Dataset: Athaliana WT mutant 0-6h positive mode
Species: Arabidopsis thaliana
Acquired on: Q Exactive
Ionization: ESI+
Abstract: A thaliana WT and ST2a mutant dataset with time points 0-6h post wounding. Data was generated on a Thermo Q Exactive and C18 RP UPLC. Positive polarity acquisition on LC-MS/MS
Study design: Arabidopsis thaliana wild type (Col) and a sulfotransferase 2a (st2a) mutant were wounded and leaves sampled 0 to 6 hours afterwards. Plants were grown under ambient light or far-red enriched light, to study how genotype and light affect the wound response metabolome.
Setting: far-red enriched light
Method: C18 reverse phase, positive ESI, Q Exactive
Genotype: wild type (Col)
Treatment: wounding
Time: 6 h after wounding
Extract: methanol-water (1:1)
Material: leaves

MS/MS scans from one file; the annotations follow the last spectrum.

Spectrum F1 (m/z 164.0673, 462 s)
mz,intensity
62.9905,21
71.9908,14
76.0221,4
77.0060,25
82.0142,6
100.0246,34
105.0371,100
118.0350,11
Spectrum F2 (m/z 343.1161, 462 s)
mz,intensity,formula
91.0546,25,C7H7+
115.0544,40,C9H7+
137.0596,79,C8H9O2+
165.0696,59,C13H9+ (loss of C6H10O6)
176.0618,38,C14H8+•
177.0698,49,C14H9+ (loss of C5H10O6)
194.0724,59,C14H10O+•
201.0545,48,C12H9O3+ (loss of C7H10O3)
205.0645,89,C15H9O+ (loss of C4H10O5)
221.0594,61,C15H9O2+ (loss of C4H10O4)
222.0675,67,C15H10O2+•
233.0595,45,C16H9O2+ (loss of C3H10O4)
237.0908,45,C16H13O2+ (loss of C3H6O4)
239.0694,24,
249.0543,29,C16H9O3+ (loss of C3H10O3)
250.0622,53,C16H10O3+•
265.0855,100,C17H13O3+ (loss of C2H6O3)
292.0725,25,C18H12O4+•
293.0805,80,C18H13O4+ (loss of CH6O2)
297.1115,23,
307.0961,82,C19H15O4+ (loss of 2 H2O)
325.1066,32,C19H17O5+ (loss of H2O)
Spectrum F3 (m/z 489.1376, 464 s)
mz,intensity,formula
91.0546,28,C7H7+
94.0417,14,C6H6O+•
115.0543,12,C9H7+
122.0362,19,C7H6O2+•
137.0595,100,C8H9O2+
147.0440,13,C9H7O2+
161.0596,11,C10H9O2+
162.0671,9,
173.0595,13,C11H9O2+
189.0697,10,C15H9+
201.0543,70,C12H9O3+
205.0647,19,C15H9O+
222.0672,9,
234.0669,15,
250.0618,10,
265.0852,11,
277.0857,12,C18H13O3+
293.0805,19,C18H13O4+ (loss of C6H12O7)
305.0800,12,
307.0965,16,C19H15O4+ (loss of C5H10O7)
325.1062,13,
337.1062,14,
Spectrum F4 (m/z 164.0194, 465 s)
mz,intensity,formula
62.9905,19,CH3OS+ (loss of C4H7NS)
71.9907,15,C2H2NS+ (loss of C3H8OS)
76.0220,4,C2H6NS+ (loss of C3H4OS)
77.0060,24,C2H5OS+ (loss of C3H5NS)
82.0142,16,
100.0246,61,
105.0371,100,C4H9OS+ (loss of CHNS)
118.0350,21,
123.0403,5,
164.0195,5,C5H10NOS2+ precursor
Spectrum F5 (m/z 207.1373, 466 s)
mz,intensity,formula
55.0550,8,C4H7+ (loss of C9H12O2)
56.9654,24,
65.0391,15,C5H5+ (loss of C8H14O2)
67.0548,23,C5H7+ (loss of C8H12O2)
79.0547,10,C6H7+ (loss of C7H12O2)
89.0389,11,C7H5+ (loss of C6H14O2)
91.0546,100,C7H7+ (loss of C6H12O2)
93.0703,8,C7H9+ (loss of C6H10O2)
95.0859,44,C7H11+ (loss of C6H8O2)
105.0700,13,C8H9+ (loss of C5H10O2)
109.0650,12,C7H9O+ (loss of C6H10O)
119.0492,45,C8H7O+ (loss of C5H12O)
119.0856,18,C9H11+ (loss of C4H8O2)
123.0804,23,C8H11O+ (loss of C5H8O)
147.0438,39,
147.1167,9,C11H15+ (loss of C2H4O2)
149.0235,7,
149.0960,12,C10H13O+ (loss of C3H6O)
161.1324,11,C12H17+ (loss of CH2O2)
175.0387,55,
189.1270,15,C13H17O+ (loss of H2O)
207.1377,26,C13H19O2+ precursor

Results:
F1 (164.0673): Not annotated.
F2 (343.1161): Ion C19H19O6+, likely [M+H]+ of C19H18O6; structure open.
Possible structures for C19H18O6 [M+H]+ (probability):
Decarboxylated 8,5'-diferulic acid, COc1cc(C=Cc2cc(C=CC(=O)O)cc(OC)c2O)ccc1O 0.06
COc1cc(C=Cc2cc(O)c(OC)cc2C=CC(=O)O)ccc1O 0.06
not listed 0.88
F3 (489.1376): Ion C24H25O11+, likely [M+H]+ of C24H24O11; structure open.
Possible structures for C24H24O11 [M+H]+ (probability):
COc1cc(C2Oc3c(OC)cc(C=CC(=O)OC(CC(=O)O)C(=O)O)cc3C2CO)ccc1O 0.55
not listed 0.45
F4 (164.0194): Ion C5H10NOS2+, likely [M+H]+ of C5H9NOS2; structure open.
Possible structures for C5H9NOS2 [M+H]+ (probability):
Iberin, C[S+]([O-])CCCN=C=S 0.61
not listed 0.39
F5 (207.1373): The ion is C13H19O2+.
